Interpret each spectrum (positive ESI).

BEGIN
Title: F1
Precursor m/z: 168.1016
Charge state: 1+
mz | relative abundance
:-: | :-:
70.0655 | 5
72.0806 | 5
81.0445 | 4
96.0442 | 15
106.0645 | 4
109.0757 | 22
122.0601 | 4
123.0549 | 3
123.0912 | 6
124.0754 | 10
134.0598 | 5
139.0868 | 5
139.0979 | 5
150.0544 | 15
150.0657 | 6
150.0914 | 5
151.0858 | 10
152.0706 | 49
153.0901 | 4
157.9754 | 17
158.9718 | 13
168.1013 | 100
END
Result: The ion is C9H14NO2+. Possibly formed in the source. Estimated probability 0.95. RT = 0.3 min

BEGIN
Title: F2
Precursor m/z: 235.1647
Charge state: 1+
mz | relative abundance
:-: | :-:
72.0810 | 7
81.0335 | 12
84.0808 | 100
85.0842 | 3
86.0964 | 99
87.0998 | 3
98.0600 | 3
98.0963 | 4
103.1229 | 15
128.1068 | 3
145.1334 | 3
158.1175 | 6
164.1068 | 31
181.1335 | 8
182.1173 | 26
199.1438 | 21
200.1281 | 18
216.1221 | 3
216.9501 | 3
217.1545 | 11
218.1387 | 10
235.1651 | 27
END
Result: Assigned ions: 86.0964 C5H12N+, 84.0808 C5H10N+. The ion is C10H23N2O4+. Class: Organooxygen compounds. Estimated probability 1.00. RT = 0.2 min

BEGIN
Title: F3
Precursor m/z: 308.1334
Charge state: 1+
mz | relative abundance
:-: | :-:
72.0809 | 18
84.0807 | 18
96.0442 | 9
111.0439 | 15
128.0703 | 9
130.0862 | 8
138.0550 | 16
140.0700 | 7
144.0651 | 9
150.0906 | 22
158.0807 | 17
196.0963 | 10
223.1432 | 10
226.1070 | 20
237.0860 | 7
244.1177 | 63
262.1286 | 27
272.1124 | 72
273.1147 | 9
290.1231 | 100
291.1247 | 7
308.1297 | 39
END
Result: C12H22NO8+; most likely C12H21NO8 as [M+H]+. No structure assigned. Estimated probability 0.95. RT = 0.4 min

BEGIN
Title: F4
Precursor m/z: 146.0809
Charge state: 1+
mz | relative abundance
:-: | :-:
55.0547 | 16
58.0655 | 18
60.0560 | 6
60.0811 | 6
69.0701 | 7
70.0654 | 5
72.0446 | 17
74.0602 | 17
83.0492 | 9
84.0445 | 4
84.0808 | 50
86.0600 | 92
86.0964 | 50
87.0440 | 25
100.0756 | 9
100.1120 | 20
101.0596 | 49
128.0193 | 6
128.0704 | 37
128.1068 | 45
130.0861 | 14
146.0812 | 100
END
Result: Fragments: 128.0704 C6H10NO2+, 101.0596 C5H9O2+, 87.0440 C4H7O2+, 86.0600 C4H8NO+, 84.0808 C5H10N+, 58.0655 C3H8N+. C6H12NO3+; most likely C6H11NO3 as [M+H]+. No structure assigned. Estimated probability 0.86. RT = 0.3 min.
Structure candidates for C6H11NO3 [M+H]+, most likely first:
- 4-acetamidobutanoate, CC(=O)NCCCC(=O)O, p=0.15
- something else, p=0.85

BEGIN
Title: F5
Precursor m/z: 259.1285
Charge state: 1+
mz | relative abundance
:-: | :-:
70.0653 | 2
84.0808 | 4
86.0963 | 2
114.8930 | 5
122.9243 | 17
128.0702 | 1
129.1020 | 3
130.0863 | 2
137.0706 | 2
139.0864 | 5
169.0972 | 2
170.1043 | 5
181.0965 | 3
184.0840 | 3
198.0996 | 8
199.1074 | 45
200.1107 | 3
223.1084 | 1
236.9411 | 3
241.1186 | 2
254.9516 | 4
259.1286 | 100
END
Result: C11H19N2O5+; most likely C11H18N2O5 as [M+H]+. No structure assigned. Estimated probability 0.94. RT = 0.3 min

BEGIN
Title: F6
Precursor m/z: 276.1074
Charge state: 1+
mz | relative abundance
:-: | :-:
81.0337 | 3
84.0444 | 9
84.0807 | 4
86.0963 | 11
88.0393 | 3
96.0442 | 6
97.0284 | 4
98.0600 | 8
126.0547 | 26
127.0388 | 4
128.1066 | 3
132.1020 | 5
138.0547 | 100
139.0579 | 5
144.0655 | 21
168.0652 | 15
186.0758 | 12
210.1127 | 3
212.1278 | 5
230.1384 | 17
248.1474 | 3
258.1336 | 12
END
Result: Assigned ions: 138.0547 C7H8NO2+, 126.0547 C6H8NO2+. The ion is C11H18NO7+. Estimated probability 0.99. RT = 0.5 min.
Structure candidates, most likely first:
- CC(O)=NC1C2OCC(O2)C(O)C1OC(C)C(=O)O as [M+H]+, p=0.18
- N-Acetylmuramic Acid, CC(=O)NC1C(O)OC(CO)C(O)C1OC(C)C(=O)O as [M+H-H2O]+, p=0.16
- something else, p=0.66

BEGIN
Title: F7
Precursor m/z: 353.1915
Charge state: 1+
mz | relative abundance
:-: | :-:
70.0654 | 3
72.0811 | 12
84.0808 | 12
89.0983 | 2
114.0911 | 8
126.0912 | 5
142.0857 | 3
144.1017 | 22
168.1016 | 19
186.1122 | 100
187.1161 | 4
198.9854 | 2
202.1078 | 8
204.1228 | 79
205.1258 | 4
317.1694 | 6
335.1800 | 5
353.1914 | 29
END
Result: C14H29N2O8+; most likely C14H28N2O8 as [M+H]+. No structure assigned. Estimated probability 0.86. RT = 0.3 min

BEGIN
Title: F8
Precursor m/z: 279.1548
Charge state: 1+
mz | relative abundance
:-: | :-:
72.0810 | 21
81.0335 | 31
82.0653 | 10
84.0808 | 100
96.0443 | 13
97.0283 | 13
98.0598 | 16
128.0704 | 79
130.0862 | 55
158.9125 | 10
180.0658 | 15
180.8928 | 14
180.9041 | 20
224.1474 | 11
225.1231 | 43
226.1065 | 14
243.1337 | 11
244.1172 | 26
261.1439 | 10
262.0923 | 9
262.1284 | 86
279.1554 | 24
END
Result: Fragment formulas: 262.1284 C11H20NO6+, 225.1231 C11H17N2O3+, 130.0862 C6H12NO2+, 128.0704 C6H10NO2+, 84.0808 C5H10N+, 81.0335 C5H5O+. C11H23N2O6+; most likely C11H22N2O6 as [M+H]+. No structure assigned. Estimated probability 0.90. RT = 0.3 min

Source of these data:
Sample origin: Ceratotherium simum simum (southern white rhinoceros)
MS platform: Q Exactive
This injection: setting: zoo; latitude and longitude as deposited: 32.88 N, 117.23 W; method: C18 reverse phase, positive ESI, Q Exactive; sex: female; material: feces; health: healthy; extract: methanol-water (1:1)
Title: SD Zoo - Rhino fecal samples 2019
Tags: Rhino, fecal
